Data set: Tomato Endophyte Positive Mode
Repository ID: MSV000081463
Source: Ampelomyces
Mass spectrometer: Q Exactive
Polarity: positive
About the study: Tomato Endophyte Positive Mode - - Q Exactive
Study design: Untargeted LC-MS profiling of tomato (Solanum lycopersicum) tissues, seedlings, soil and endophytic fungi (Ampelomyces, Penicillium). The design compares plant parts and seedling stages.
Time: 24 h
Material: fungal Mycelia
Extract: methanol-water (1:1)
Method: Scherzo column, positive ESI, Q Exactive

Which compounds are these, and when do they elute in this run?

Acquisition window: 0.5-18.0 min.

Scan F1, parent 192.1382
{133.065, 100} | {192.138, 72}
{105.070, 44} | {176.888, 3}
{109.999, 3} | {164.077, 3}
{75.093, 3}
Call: Fragment formulas: 133.065 C9H9O+, 105.070 C8H9+. The ion is C12H18NO+. Elutes at 15.3 min.

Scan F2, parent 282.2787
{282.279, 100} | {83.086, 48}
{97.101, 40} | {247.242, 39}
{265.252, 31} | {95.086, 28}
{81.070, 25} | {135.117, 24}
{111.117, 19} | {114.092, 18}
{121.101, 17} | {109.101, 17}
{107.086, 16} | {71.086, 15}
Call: [M+H]+ of FA 18:1 amide, C18H35NO; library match, given at the level the spectrum supports. The chain is known only by its carbons and double bonds. Elutes at 14.4 min.

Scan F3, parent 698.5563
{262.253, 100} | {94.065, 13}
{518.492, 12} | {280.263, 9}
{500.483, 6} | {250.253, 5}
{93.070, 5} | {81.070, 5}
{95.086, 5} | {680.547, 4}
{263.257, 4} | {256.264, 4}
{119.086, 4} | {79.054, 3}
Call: Main product ions: 518.492 C34H64NO2+, 500.483 C34H62NO+, 280.263 C18H34NO+, 262.253 C18H32N+, 250.253 C17H32N+, 94.065 C6H8N+. Ion C40H76NO8+, likely [M+H]+ of C40H75NO8; structure open. Elutes at 13.8 min.

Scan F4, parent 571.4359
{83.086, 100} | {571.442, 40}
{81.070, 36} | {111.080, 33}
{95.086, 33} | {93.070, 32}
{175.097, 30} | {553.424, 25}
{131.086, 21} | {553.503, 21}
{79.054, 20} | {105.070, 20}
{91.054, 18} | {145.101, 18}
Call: Assigned ions: 175.097 C8H15O4+, 111.080 C7H11O+, 95.086 C7H11+, 93.070 C7H9+, 83.086 C6H11+, 81.070 C6H9+. The ion is C36H59O5+. Elutes at 13.7 min.

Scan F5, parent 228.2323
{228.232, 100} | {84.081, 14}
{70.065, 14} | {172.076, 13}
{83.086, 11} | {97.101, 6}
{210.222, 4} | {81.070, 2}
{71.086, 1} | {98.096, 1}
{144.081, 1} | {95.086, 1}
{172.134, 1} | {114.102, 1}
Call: Main product ions: 84.081 C5H10N+, 70.065 C4H8N+. Ion C14H30NO+, likely [M+H]+ of C14H29NO; structure open. Elutes at 14.3 min.
Candidates for C14H29NO [M+H]+, with the chance of each: N-tetradecylidenehydroxylamine, CCCCCCCCCCCCCC=NO (0.14); none of these (0.86)

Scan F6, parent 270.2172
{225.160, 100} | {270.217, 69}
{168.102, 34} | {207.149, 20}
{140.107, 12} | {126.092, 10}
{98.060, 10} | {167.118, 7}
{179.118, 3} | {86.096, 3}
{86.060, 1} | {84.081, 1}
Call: Fragments: 225.160 C12H21N2O2+, 207.149 C12H19N2O+, 168.102 C9H14NO2+. Ion C14H28N3O2+, likely [M+H]+ of C14H27N3O2; structure open. Elutes at 14.4 min.

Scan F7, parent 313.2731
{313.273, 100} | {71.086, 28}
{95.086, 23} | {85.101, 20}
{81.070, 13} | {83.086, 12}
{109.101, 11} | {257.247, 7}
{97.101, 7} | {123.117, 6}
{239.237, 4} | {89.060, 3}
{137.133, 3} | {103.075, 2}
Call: Fragments: 95.086 C7H11+, 71.086 C5H11+. The ion is C19H37O3+. Elutes at 14.1 min.
